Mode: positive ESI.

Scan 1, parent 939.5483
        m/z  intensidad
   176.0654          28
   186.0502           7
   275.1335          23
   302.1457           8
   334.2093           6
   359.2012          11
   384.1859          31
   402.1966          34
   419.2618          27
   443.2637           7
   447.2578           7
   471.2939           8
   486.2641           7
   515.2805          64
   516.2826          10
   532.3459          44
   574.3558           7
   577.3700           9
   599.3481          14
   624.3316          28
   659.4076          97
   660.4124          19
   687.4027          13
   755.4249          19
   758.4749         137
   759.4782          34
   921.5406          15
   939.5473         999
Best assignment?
Unassigned. RT = 296 s

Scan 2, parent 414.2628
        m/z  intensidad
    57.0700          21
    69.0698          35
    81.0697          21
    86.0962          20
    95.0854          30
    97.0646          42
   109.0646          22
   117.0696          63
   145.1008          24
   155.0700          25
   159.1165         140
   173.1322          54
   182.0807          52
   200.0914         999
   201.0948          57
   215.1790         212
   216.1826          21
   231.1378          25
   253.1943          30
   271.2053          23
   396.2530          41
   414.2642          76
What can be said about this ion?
Ion formula C25H36NO4+; adduct and structure open. Confidence 1.00. RT = 296 s.
Peaks:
- 414.2642 precursor
- 396.2530 C25H34NO3+ (loss of H2O)
- 215.1790 C16H23+ (loss of C9H13NO4)
- 200.0914 C9H14NO4+
- 182.0807 C9H12NO3+
- 173.1322 C13H17+
- 159.1165 C12H15+
- 117.0696 C9H9+
- 97.0646 C6H9O+

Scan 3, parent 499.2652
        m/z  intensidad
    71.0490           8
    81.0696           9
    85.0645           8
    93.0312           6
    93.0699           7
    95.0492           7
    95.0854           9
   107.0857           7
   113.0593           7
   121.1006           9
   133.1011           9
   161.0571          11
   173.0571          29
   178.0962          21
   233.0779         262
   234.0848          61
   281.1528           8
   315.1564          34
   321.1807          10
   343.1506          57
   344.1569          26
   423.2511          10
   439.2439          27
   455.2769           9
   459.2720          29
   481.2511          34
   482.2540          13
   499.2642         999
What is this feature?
C27H40NaO7+; most likely C27H40O7 as [M+Na]+. No structure assigned. Confidence 0.96. RT = 297 s.
Candidates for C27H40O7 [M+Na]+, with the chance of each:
- asnovolin I, COC(=O)CCC1(C)C(C(C)(C)O)CCC(C)C12CC1(C)C(C)=C(C(=O)OC)C(=O)C(C)=C1O2 0.13
- not listed 0.87
Peaks:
- 499.2642 precursor
- 439.2439 C25H36NaO5+ (loss of C2H4O2)
- 343.1506 C18H24NaO5+ (loss of C9H16O2)
- 315.1564 C17H24NaO4+ (loss of C10H16O3)
- 233.0779 C11H14NaO4+
- 173.0571 C9H10NaO2+
- 161.0571 C8H10NaO2+

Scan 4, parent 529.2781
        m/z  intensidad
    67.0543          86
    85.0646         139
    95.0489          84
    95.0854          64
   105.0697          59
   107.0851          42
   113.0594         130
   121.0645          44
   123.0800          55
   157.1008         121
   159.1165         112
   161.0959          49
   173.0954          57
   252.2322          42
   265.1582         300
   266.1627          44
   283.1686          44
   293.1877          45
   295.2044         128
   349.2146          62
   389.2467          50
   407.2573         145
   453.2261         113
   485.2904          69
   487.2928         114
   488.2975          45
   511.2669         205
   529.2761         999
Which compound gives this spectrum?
Ion formula C30H41O8+; adduct and structure open. Confidence 0.97. RT = 299 s.
Peaks:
- 529.2761 precursor
- 511.2669 C30H39O7+ (loss of H2O)
- 485.2904 C29H41O6+ (loss of CO2)
- 453.2261 C27H33O6+ (loss of C3H8O2)
- 407.2573 C27H35O3+ (loss of C3H6O5)
- 389.2467 C27H33O2+ (loss of C3H8O6)
- 349.2146 C24H29O2+ (loss of C6H12O6)
- 295.2044 C21H27O+
- 283.1686 C19H23O2+
- 265.1582 C19H21O+
- 173.0954 C12H13O+
- 161.0959 C11H13O+
- 159.1165 C12H15+
- 157.1008 C12H13+
- 123.0800 C8H11O+
- 121.0645 C8H9O+
- 113.0594 C6H9O2+
- 107.0851 C8H11+
- 105.0697 C8H9+
- 95.0854 C7H11+
- 95.0489 C6H7O+
- 85.0646 C5H9O+
- 67.0543 C5H7+

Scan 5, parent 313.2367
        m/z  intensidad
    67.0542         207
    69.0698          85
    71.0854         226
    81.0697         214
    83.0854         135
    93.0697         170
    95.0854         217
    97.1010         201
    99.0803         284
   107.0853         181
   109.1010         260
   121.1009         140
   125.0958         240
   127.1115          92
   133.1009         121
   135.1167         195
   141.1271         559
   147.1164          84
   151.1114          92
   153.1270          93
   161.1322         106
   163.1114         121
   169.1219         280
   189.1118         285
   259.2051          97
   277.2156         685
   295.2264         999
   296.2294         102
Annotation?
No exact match. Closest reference: FA 18:2;O ([M+H]+ 297.2424), shifted by +15.9949 (+O). Ion C18H33O4+, neutral C18H32O4. The scaffold is a hypothesis. RT = 299 s.
Peaks:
- 295.2264 C18H31O3+ (loss of H2O)
- 277.2156 C18H29O2+ (loss of 2 H2O)
- 259.2051 C18H27O+ (loss of 3 H2O)
- 169.1219 C10H17O2+ (loss of C8H16O2)
- 163.1114 C11H15O+ (loss of C7H18O3)
- 161.1322 C12H17+ (loss of C6H16O4)
- 153.1270 C10H17O+ (loss of C8H16O3)
- 151.1114 C10H15O+ (loss of C8H18O3)
- 147.1164 C11H15+ (loss of C7H18O4)
- 135.1167 C10H15+ (loss of C8H18O4)
- 133.1009 C10H13+ (loss of C8H20O4)
- 127.1115 C8H15O+ (loss of C10H18O3)
- 125.0958 C8H13O+ (loss of C10H20O3)
- 109.1010 C8H13+
- 107.0853 C8H11+
- 99.0803 C6H11O+
- 97.1010 C7H13+
- 95.0854 C7H11+
- 93.0697 C7H9+
- 83.0854 C6H11+
- 81.0697 C6H9+
- 71.0854 C5H11+
- 69.0698 C5H9+
- 67.0542 C5H7+

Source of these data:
Species: Alternaria
Acquired on: Q Exactive
Extract: ethyl acetate
Time: 3 weeks
Method: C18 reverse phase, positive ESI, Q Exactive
Material: fungal culture extract
Project: Chemical and Genetic Fungal Diversity
Tags: LCMS, ALTERNARIA
MassIVE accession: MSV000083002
